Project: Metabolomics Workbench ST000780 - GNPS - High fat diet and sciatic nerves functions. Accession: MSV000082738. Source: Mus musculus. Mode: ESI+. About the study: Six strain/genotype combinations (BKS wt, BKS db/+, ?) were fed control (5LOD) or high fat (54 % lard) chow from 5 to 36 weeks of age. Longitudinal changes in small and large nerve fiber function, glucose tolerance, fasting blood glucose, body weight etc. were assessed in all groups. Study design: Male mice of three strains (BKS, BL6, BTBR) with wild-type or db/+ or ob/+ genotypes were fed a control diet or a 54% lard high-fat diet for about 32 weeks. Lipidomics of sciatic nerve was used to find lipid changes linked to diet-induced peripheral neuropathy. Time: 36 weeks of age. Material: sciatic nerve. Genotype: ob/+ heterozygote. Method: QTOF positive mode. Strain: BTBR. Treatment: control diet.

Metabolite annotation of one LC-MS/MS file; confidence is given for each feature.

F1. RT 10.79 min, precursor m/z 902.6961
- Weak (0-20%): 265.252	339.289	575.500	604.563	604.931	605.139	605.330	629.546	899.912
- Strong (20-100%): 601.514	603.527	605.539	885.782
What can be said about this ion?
Unknown.

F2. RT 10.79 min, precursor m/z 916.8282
- Weak (0-20%): 589.515	615.533 [C40H71O4+]	629.547 [C41H73O4+]	631.562	899.800
- Strong (20-100%): 601.515 [C39H69O4+]	603.529	617.544	619.561	916.821
Best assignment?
Lipid: TG 55:3 (C58H106O6, [M+NH4]+).

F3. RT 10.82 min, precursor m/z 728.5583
- Strong (20-100%): 339.289 [C21H39O3+]	390.275 [C20H41NO4P+]	728.555 [C41H79NO7P+ (precursor)]
Identity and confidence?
[M+H]+ of PE O-36:3, C41H78NO7P. (p = 0.94)

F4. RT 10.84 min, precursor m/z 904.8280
- Weak (0-20%): 265.253 [C18H33O+]	339.289 [C21H39O3+]	575.499	604.545 [C39H72O4+•]	606.583 [C39H76NO3+]	606.951	607.157	607.351	607.538	633.577	901.926
- Strong (20-100%): 577.512	603.527	605.542 [C38H71NO4+•]	631.558	887.799	904.820
Annotation?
Precursor ion composition C57H110NO6+; no structure assigned.

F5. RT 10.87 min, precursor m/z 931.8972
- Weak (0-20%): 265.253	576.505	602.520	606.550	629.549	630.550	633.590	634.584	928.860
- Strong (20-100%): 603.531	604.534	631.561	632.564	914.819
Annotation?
Unassigned.

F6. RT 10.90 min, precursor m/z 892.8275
- Weak (0-20%): 565.516 [C36H69O4+]	579.528	592.537
- Strong (20-100%): 577.516 [C37H69O4+]	591.532 [C38H71O4+]	593.546	605.547 [C39H73O4+]	619.563 [C40H75O4+]	892.824 [C56H110NO6+ (precursor)]
What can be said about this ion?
Lipid: TG 53:1 (C56H106O6, [M+NH4]+). Sum composition; the individual chains are not resolved.

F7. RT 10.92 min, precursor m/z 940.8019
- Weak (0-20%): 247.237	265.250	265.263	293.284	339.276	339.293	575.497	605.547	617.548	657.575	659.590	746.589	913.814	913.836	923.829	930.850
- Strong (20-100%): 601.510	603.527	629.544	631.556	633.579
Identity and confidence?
Unknown.

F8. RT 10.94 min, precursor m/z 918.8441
- Weak (0-20%): 575.501 [C37H67O4+]	577.516 [C37H69O4+]	591.531 [C38H71O4+]	631.563 [C41H75O4+]	645.578 [C42H77O4+]	901.816
- Strong (20-100%): 603.530	605.546	617.548 [C40H73O4+]	619.560	918.838 [C58H112NO6+ (precursor)]
What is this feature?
triacylglycerol; TG 55:2; C58H108O6; [M+NH4]+.

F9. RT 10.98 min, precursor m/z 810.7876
- Weak (0-20%): 551.501	565.554 [C37H73O3+]	793.760 [C51H101O5+ (NH3 lost)]
- Strong (20-100%): 537.523 [C35H69O3+]	810.786 [C51H104NO5+ (precursor)]
Best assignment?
Tentative composition C51H104NO5+.

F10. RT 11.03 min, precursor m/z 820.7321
- Weak (0-20%): 521.454 [C33H61O4+]	523.469 [C33H63O4+]	548.548	549.547	575.501 [C37H67O4+]	577.518 [C37H69O4+]	803.707
- Strong (20-100%): 547.470 [C35H63O4+]	549.486 [C35H65O4+]	820.735 [C51H98NO6+ (precursor)]
What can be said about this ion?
triacylglycerol; TG 48:2; C51H94O6; [M+NH4]+. Only the total of carbons and double bonds is known.

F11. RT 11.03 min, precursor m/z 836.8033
- Weak (0-20%): 551.502 [C35H67O4+]	565.552 [C37H73O3+]	591.568 [C39H75O3+]	819.775 [C53H103O5+ (NH3 lost)]
- Strong (20-100%): 537.522 [C35H69O3+]	563.538 [C37H71O3+]	577.517	836.801 [C53H106NO5+ (precursor)]
Identity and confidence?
Tentative composition C53H106NO5+.

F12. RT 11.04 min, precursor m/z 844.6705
- Weak (0-20%): 184.073 [C5H15NO4P+]	545.455	545.529 [C37H69O2+]	547.468	549.484 [C35H65O4+]	571.470	573.484	573.558 [C39H73O2+]	575.503 [C37H67O4+]	599.499	601.520	659.598 [C43H79O4+ (C5H16NO4P lost)]	827.711	827.775
- Strong (20-100%): 547.543 [C37H71O2+]	844.681 [C48H95NO8P+ (precursor)]
Annotation?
PC 40:1, C48H94NO8P, [M+H]+; phosphatidylcholine by its class-specific fragments. Only the total of carbons and double bonds is known.

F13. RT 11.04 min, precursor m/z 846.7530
- Weak (0-20%): 601.516 [C39H69O4+]	661.610 [C43H81O4+ (C10H19NO2 lost)]	829.722
- Strong (20-100%): 547.470 [C35H63O4+]	549.486 [C35H65O4+]	573.486 [C37H65O4+]	575.501 [C37H67O4+]	846.748 [C53H100NO6+ (precursor)]
Annotation?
Lipid: TG 50:3 (C53H96O6, [M+NH4]+). Sum composition; the individual chains are not resolved.

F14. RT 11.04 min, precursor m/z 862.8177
- Weak (0-20%): 575.501	577.518 [C37H69O4+]	591.568 [C39H75O3+]	603.532	845.792
- Strong (20-100%): 563.537 [C37H71O3+]	565.554 [C37H73O3+]	589.553 [C39H73O3+]	862.813 [C55H108NO5+ (precursor)]
Annotation?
C55H104O5, seen as [M+NH4]+: TG O-52:2. Class: ether triacylglycerol.

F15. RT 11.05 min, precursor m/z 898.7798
- Weak (0-20%): 603.531 [C39H71O4+]	881.755 [C57H101O6+ (NH3 lost)]
- Strong (20-100%): 599.501 [C39H67O4+]	601.517 [C39H69O4+]	898.781 [C57H104NO6+ (precursor)]
Identity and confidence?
Lipid: TG 54:5 (C57H100O6, [M+NH4]+). Sum composition; the individual chains are not resolved.

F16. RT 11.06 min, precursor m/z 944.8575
- Weak (0-20%): 573.485 [C37H65O4+]	601.516 [C39H69O4+]	603.532 [C39H71O4+]	617.547 [C40H73O4+]	629.551 [C41H73O4+]	631.563 [C41H75O4+]	647.594 [C42H79O4+]	673.612 [C44H81O4+]	927.829
- Strong (20-100%): 645.579 [C42H77O4+]	944.856 [C60H114NO6+ (precursor)]
Annotation?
triacylglycerol; TG 57:3; C60H110O6; [M+NH4]+. Sum composition; the individual chains are not resolved.

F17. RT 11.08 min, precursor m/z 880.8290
- Weak (0-20%): 551.502 [C35H67O4+]
- Strong (20-100%): 579.533 [C37H71O4+]	607.564 [C39H75O4+]	880.824 [C55H110NO6+ (precursor)]
Annotation?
[M+NH4]+ of TG 52:0, C55H106O6 (rule-based lipid annotation). Sum composition; the individual chains are not resolved.

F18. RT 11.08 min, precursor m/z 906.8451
- Weak (0-20%): 579.531 [C37H71O4+]	606.556	889.813	903.929
- Strong (20-100%): 577.515	605.545	607.560	633.577	906.838 [C57H112NO6+ (precursor)]
Best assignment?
Lipid: TG 54:1 (C57H108O6, [M+NH4]+). Only the total of carbons and double bonds is known.
